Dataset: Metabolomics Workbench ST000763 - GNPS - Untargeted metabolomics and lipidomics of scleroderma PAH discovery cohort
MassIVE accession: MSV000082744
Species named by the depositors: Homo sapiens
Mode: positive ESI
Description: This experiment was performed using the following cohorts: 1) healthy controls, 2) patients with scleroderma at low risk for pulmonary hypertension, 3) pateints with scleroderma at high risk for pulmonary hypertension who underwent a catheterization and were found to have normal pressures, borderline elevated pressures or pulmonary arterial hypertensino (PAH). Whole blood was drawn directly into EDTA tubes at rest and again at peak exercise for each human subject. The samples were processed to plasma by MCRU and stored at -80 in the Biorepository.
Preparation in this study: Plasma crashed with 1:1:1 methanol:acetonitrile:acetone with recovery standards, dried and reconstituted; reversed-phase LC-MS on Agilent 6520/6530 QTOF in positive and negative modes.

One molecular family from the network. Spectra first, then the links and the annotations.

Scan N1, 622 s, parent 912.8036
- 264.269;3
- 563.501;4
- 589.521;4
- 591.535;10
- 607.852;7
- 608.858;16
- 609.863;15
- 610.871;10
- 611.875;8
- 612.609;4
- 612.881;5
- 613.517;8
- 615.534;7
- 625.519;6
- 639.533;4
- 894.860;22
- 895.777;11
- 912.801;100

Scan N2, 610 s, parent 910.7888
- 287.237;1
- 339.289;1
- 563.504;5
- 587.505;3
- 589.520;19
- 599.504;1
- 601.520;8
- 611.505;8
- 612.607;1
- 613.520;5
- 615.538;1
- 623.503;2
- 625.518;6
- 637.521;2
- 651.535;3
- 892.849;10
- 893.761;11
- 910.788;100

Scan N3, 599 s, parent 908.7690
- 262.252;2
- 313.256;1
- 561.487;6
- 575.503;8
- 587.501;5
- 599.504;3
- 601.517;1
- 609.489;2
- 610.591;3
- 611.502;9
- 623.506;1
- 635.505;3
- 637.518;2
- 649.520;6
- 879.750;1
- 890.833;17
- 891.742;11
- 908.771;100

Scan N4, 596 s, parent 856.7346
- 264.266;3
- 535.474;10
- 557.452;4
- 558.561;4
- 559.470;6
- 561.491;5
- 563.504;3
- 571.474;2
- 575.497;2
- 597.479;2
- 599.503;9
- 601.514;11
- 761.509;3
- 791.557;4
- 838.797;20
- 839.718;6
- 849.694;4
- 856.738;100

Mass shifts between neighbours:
N2 - N3: 2.020 (+H2)
N3 - N4: 52.034 (+C4H4)
N1 - N2: 2.015 (+H2)

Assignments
N3: Level 3: TG 55:7 | C58H98O6 | [M+NH4]+.
N2: Lipid: TG 55:6 (C58H100O6, [M+NH4]+).
N4: [M+NH4]+ of TG 51:5, C54H94O6 (rule-based lipid annotation).
N1: [M+NH4]+ of TG 55:5, C58H102O6 (rule-based lipid annotation).
